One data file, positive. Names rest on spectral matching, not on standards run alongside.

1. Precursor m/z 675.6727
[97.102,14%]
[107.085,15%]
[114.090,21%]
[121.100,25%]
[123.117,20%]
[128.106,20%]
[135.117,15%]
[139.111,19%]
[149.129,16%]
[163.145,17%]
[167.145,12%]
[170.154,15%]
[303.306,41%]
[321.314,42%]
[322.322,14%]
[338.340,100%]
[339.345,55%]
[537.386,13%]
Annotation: Composition C44H87N2O2+; not identified further. Class: Fatty Acyls. (p = 0.99). RT 8.3 min.
Annotated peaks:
97.102: C7H13+
107.085: C8H11+
114.090: C6H12NO+
121.100: C9H13+
123.117: C9H15+
128.106: C7H14NO+
135.117: C10H15+
139.111: C9H15O+
149.129: C6H17N2O2+
163.145: C7H19N2O2+
167.145: C11H19O+
170.154: C10H20NO+
303.306: C22H39+
321.314: C22H41O+
338.340: C22H44NO+

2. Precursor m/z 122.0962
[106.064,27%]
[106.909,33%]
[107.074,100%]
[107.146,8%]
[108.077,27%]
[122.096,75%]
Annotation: Likely formula C8H11N ([M+H]+, ion C8H12N+). (p = 0.99). RT 7.9 min.
Candidates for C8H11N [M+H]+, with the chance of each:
N,N-Dimethylaniline, CN(C)c1ccccc1, p=0.37
other, p=0.63
Annotated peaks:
106.064: C7H8N+ loss of CH4
122.096: C8H12N+ precursor

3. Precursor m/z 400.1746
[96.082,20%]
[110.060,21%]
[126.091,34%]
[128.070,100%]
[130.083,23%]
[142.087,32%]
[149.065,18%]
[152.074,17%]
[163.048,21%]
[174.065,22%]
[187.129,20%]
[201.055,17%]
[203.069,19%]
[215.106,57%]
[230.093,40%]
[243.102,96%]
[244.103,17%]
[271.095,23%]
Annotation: Composition C22H26NO6+; not identified further. Class: Coumarins and derivatives. (p = 0.99). RT 4.7 min.
Annotated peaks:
96.082: C6H10N+
110.060: C6H8NO+
126.091: C7H12NO+
128.070: C6H10NO2+
142.087: C7H12NO2+
201.055: C12H9O3+
203.069: C12H11O3+
215.106: C14H15O2+
243.102: C15H15O3+
271.095: C16H15O4+

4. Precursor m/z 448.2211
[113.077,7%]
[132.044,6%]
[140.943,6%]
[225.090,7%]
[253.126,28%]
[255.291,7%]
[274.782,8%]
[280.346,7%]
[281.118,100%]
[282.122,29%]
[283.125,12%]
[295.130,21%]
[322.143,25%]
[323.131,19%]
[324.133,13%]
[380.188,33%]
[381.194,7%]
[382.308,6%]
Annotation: [M+H]+ of C26H29N3O4; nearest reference Cc1c(CCC(=O)NCCCn2ccnc2)c(=O)oc2c(C)c3oc4c(c3cc12)CCCC4, or a close isomer. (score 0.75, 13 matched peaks). RT 4.6 min.
Annotated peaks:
253.126: C17H17O2+
281.118: C18H17O3+
295.130: C19H19O3+
322.143: C20H20NO3+
323.131: C20H19O4+
324.133: C18H18N3O3+
380.188: C23H26NO4+ loss of C3H4N2

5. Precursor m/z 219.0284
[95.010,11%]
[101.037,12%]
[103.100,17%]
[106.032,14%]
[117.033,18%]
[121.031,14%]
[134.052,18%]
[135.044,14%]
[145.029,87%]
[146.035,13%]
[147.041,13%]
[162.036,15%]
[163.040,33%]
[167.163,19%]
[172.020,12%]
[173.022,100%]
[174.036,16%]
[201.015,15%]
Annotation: Composition C11H7O5+; not identified further. (p = 0.93). RT 6.4 min.
Annotated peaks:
117.033: C8H5O+
135.044: C8H7O2+ loss of C3O3
145.029: C9H5O2+ loss of C2H2O3
163.040: C9H7O3+ loss of C2O2

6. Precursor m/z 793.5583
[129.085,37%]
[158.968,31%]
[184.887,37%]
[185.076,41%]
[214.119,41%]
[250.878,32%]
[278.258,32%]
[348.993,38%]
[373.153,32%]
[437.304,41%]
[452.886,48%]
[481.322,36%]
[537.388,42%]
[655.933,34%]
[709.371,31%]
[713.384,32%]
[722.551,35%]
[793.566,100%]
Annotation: No annotation. RT 7.0 min.

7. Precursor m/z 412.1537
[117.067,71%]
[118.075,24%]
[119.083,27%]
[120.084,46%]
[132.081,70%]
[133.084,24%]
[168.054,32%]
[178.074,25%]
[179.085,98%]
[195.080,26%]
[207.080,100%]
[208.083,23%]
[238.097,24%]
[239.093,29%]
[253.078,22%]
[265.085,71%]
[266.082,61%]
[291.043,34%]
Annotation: Composition C26H22NO4+; not identified further. Class: Neoflavonoids. (p = 0.92). RT 5.3 min.
Candidates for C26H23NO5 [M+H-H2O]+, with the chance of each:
Cc1c(OCC(=O)NCC(O)c2ccccc2)ccc2c(-c3ccccc3)cc(=O)oc12, p=0.30
other, p=0.70
Annotated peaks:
132.081: C9H10N+
179.085: C14H11+
195.080: C14H11O+
207.080: C15H11O+
265.085: C17H13O3+
266.082: C16H12NO3+

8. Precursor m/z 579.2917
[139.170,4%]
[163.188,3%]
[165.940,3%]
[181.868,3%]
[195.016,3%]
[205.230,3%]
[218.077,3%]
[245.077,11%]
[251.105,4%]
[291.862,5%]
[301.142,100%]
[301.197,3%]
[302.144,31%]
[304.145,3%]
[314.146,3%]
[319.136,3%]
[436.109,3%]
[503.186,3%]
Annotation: Composition C32H44NaO8+; not identified further. (p = 0.91). RT 6.3 min.
Annotated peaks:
245.077: C12H14NaO4+

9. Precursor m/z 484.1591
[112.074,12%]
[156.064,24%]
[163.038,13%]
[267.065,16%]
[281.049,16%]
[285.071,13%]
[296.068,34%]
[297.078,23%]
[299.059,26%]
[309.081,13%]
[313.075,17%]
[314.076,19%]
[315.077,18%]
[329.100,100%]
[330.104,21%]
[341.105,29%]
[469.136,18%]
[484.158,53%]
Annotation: [M+H]+ of C25H25NO9; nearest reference COc1ccc(C=C2Oc3cc(OCC(=O)N4CCCC4C(=O)O)ccc3C2=O)c(OC)c1OC, or a close isomer. (Aurone flavonoids). RT 4.8 min.
Annotated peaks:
163.038: C9H7O3+
267.065: C16H11O4+
297.078: C17H13O5+
299.059: C16H11O6+
329.100: C18H17O6+
341.105: C19H17O6+
484.158: C25H26NO9+ precursor

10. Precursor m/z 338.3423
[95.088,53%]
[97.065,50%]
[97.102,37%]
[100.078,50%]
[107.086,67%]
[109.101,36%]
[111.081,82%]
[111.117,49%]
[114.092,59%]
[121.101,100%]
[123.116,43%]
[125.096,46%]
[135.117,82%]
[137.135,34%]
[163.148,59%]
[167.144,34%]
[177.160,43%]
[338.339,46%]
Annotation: Composition C22H44NO+; not identified further. (p = 1.00). RT 8.3 min.
Annotated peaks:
95.088: C7H11+
97.065: C6H9O+
97.102: C7H13+
100.078: C5H10NO+
107.086: C8H11+
109.101: C8H13+
111.081: C7H11O+
111.117: C8H15+
114.092: C6H12NO+
121.101: C9H13+
123.116: C9H15+
125.096: C8H13O+
135.117: C10H15+
163.148: C12H19+
167.144: C11H19O+
338.339: C22H44NO+ precursor

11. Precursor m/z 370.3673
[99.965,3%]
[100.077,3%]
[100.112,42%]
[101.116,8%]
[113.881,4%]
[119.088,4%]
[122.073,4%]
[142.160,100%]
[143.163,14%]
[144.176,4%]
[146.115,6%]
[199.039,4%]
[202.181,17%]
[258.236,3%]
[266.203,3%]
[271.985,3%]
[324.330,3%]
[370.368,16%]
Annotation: Likely formula C23H47NO2 ([M+H]+, ion C23H48NO2+). (p = 0.94). RT 6.1 min.
Candidates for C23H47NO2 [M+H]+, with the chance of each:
CCCCCCCCCCCCOC(=O)CCN(CCCC)CCCC (in silico), p=0.15
other, p=0.85
Annotated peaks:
100.112: C6H14N+
142.160: C9H20N+
202.181: C11H24NO2+
370.368: C23H48NO2+ precursor

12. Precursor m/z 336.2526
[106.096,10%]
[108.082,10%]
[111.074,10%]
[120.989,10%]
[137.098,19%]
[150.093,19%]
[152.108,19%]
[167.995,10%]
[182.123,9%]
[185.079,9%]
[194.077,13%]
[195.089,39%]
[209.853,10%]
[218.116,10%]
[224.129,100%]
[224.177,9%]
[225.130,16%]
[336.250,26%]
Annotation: Composition C20H34NO3+; not identified further. (p = 0.98). RT 7.1 min.
Annotated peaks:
108.082: C7H10N+
137.098: C9H13O+
150.093: C9H12NO+
152.108: C9H14NO+
224.129: C12H18NO3+

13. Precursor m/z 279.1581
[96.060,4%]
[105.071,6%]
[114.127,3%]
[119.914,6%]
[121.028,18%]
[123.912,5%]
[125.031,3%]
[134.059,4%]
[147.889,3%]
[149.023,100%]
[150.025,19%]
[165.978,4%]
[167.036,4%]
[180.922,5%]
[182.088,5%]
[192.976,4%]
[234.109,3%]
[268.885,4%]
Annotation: Likely formula C16H22O4 ([M+H]+, ion C16H23O4+). Class: Benzene and substituted derivatives. (p = 0.91). RT 6.3 min.
Candidates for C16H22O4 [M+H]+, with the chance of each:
Diisobutyl phthalate, CC(C)COC(=O)c1ccccc1C(=O)OCC(C)C, p=0.21
Octyl hydrogen phthalate, CCCCCCCCOC(=O)c1ccccc1C(=O)O, p=0.11
Dibutyl phthalate, CCCCOC(=O)c1ccccc1C(=O)OCCCC, p=0.07
Butyl isobutyl phthalate, CCCCOC(=O)c1ccccc1C(=O)OCC(C)C, p=0.04
other, p=0.57
Annotated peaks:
105.071: C8H9+
121.028: C7H5O2+
149.023: C8H5O3+
167.036: C8H7O4+

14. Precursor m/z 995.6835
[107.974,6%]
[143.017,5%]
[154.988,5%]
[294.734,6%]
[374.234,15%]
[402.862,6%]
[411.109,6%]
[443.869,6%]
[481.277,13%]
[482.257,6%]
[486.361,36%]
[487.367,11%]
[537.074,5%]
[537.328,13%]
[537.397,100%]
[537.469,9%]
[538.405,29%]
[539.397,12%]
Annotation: No confident match or formula. RT 8.2 min.

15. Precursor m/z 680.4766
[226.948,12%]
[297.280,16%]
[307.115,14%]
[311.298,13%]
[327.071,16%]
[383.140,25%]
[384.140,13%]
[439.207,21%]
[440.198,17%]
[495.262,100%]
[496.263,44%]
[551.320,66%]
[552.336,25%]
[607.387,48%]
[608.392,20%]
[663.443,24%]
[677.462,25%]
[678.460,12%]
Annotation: Composition C42H67NO4P+; not identified further. Another ion of the same compound would help confirm this. (p = 0.91). RT 8.6 min.
Annotated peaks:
307.115: C23H15O+
383.140: C22H24O4P+
384.140: C21H23NO4P+
439.207: C26H32O4P+
440.198: C25H31NO4P+
495.262: C30H40O4P+
607.387: C38H56O4P+ loss of C4H11N

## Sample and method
Acquired on: maXis
Preparation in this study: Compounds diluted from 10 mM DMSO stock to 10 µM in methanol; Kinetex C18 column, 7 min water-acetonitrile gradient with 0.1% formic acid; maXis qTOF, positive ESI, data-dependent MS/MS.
Study design: Spectral library of NIH Natural Product Library compounds, each acquired as a single pure compound at 10 µM in methanol by LC-MS/MS. There is no biological comparison; the runs serve as reference spectra.
This injection: run type: standard; method: Bruker maXis qTOF, positive ESI, C18 reversed phase LC-MS/MS; material: natural product library compound MLS001146619
Project: NIH Natural Products Library
